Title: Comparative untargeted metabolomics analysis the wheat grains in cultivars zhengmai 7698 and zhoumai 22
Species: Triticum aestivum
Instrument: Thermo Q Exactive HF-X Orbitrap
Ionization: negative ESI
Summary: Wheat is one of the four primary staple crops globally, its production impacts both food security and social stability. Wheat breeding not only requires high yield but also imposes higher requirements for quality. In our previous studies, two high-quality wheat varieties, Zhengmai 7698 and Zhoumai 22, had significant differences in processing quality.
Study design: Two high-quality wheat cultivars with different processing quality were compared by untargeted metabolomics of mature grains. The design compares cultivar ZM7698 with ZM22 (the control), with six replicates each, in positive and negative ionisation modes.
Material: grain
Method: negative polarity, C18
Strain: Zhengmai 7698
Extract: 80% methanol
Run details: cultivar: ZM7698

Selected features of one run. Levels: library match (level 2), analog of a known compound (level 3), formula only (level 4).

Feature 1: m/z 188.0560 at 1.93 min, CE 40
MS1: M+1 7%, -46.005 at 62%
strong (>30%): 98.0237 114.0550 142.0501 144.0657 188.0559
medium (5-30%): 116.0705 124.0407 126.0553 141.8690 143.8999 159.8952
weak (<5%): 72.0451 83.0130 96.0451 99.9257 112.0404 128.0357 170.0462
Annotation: The ion is C7H10NO5-.
Assigned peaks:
- 72.0451 C3H6NO-
- 83.0130 C4H3O2-
- 96.0451 C5H6NO-
- 98.0237 C4H4NO2-
- 114.0550 C5H8NO2-
- 116.0705 C5H10NO2-
- 126.0553 C6H8NO2-
- 142.0501 C6H8NO3-
- 144.0657 C6H10NO3-
- 188.0559 precursor

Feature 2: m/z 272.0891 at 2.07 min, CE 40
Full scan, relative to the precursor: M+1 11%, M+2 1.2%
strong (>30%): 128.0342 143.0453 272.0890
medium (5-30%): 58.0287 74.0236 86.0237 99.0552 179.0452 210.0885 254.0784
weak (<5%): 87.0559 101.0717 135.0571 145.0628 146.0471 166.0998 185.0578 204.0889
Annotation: The ion is C10H14N3O6-. Likely class: Carboxylic acids and derivatives.
Assigned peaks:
- 58.0287 C2H4NO-
- 74.0236 C2H4NO2-
- 86.0237 C3H4NO2-
- 87.0559 C3H7N2O-
- 99.0552 C4H7N2O-
- 128.0342 C5H6NO3-
- 143.0453 C5H7N2O3-
- 179.0452 C8H7N2O3-
- 272.0890 precursor

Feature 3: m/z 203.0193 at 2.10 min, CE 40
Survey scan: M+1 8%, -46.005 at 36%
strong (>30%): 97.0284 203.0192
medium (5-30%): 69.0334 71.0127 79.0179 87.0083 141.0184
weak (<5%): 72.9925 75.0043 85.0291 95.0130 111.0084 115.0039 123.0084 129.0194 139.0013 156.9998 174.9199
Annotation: The ion is C7H7O7-.
Assigned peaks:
- 69.0334 C4H5O-
- 71.0127 C3H3O2-
- 72.9925 C2HO3-
- 79.0179 C5H3O-
- 85.0291 C4H5O2-
- 87.0083 C3H3O3-
- 95.0130 C5H3O2-
- 97.0284 C5H5O2-
- 111.0084 C5H3O3-
- 141.0184 C6H5O4-
- 203.0192 precursor

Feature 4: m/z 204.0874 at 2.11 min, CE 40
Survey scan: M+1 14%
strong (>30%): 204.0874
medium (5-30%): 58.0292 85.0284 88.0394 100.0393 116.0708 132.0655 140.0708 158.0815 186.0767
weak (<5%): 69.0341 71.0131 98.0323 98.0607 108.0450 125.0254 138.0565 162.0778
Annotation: Best ion formula, uncertain: C8H14NO5-.
Assigned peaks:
- 58.0292 C2H4NO-
- 69.0341 C4H5O-
- 71.0131 C3H3O2-
- 85.0284 C4H5O2-
- 88.0394 C3H6NO2-
- 98.0607 C5H8NO-
- 100.0393 C4H6NO2-
- 108.0450 C6H6NO-
- 116.0708 C5H10NO2-
- 132.0655 C5H10NO3-
- 140.0708 C7H10NO2-
- 158.0815 C7H12NO3-
- 186.0767 C8H12NO4-
- 204.0874 precursor

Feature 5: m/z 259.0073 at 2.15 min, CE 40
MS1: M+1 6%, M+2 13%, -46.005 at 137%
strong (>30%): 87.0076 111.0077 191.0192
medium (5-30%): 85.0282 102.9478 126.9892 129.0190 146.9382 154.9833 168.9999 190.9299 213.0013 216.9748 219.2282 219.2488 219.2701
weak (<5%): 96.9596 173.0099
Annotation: The ion is C7H8NaO9-. Likely class: Carboxylic acids and derivatives. This ion alone may not settle the call.
Assigned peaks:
- 85.0282 C4H5O2-
- 87.0076 C3H3O3-
- 111.0077 C5H3O3-
- 129.0190 C5H5O4-
- 191.0192 C6H7O7-

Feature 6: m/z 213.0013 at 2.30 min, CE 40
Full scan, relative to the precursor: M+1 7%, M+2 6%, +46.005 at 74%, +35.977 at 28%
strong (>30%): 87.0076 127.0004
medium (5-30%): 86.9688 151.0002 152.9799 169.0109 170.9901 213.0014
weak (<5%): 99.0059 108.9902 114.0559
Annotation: The ion is C6H6NaO7-. Likely class: Carboxylic acids and derivatives. This ion alone may not settle the call.
Assigned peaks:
- 86.9688 NaO4-
- 87.0076 C3H3O3-
- 127.0004 C3H4NaO4-
- 151.0002 C5H4NaO4-
- 152.9799 C4H2NaO5-
- 169.0109 C5H6NaO5-
- 170.9901 C4H4NaO6-
- 213.0014 precursor

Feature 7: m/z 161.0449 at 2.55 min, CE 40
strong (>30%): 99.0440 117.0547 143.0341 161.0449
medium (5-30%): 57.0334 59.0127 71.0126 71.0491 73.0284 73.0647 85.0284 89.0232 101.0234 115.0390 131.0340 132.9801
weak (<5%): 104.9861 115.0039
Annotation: The ion is C6H9O5-. Likely class: Fatty Acyls.
Assigned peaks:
- 57.0334 C3H5O-
- 59.0127 C2H3O2-
- 71.0126 C3H3O2-
- 71.0491 C4H7O-
- 73.0284 C3H5O2-
- 73.0647 C4H9O-
- 85.0284 C4H5O2-
- 89.0232 C3H5O3-
- 99.0440 C5H7O2-
- 101.0234 C4H5O3-
- 115.0390 C5H7O3-
- 117.0547 C5H9O3-
- 131.0340 C5H7O4-
- 143.0341 C6H7O4-
- 161.0449 precursor

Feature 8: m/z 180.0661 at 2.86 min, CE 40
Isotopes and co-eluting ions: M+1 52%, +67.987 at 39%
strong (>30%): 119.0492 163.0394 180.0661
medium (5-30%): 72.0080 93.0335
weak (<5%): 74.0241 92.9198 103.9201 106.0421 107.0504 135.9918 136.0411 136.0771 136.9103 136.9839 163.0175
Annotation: [M-H]- of Tyrosine (C9H11NO3); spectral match. NC(Cc1ccc(O)cc1)C(=O)O Ambiguous: 3-Hydroxyphenylalanine (NC(Cc1cccc(O)c1)C(=O)O) fits too. Compound class: Carboxylic acids and derivatives.
Assigned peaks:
- 72.0080 C2H2NO2-
- 74.0241 C2H4NO2-
- 93.0335 C6H5O-
- 107.0504 C7H7O-
- 119.0492 C8H7O-
- 163.0394 C9H7O3-
- 180.0661 precursor

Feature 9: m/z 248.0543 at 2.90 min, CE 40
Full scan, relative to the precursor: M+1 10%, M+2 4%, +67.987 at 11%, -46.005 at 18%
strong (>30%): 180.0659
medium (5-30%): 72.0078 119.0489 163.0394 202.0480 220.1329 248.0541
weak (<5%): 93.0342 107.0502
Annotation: The ion is C10H11NNaO5-. Likely class: Carboxylic acids and derivatives. This ion alone may not settle the call.
Assigned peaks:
- 72.0078 C2H2NO2-
- 93.0342 C6H5O-
- 119.0489 C8H7O-
- 163.0394 C9H7O3-
- 180.0659 C9H10NO3-
- 202.0480 C9H9NNaO3-
- 248.0541 precursor

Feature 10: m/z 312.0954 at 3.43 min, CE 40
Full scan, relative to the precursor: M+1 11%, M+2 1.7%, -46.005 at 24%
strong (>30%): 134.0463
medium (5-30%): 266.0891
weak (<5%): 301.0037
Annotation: The ion is C11H14N5O6-.
Assigned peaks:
- 134.0463 C5H4N5-

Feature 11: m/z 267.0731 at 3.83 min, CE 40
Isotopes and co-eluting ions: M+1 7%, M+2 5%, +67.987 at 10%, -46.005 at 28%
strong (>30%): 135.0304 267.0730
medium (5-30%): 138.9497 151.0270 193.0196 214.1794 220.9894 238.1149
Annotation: The ion is C10H11N4O5-.
Assigned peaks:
- 135.0304 C5H3N4O-
- 151.0270 C7H5NO3-•
- 267.0730 precursor

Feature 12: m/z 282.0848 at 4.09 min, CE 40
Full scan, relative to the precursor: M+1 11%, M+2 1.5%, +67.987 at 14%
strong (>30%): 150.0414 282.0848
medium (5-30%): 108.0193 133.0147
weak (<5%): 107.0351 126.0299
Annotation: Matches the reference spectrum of Guanosine. Formula C10H13N5O5, ion [M-H]-, structure N=c1nc(O)c2ncn(C3OC(CO)C(O)C3O)c2[nH]1. Compound class: Purine nucleosides.
Assigned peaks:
- 108.0193 C4H2N3O-
- 126.0299 C4H4N3O2-
- 150.0414 C5H4N5O-
- 282.0848 precursor
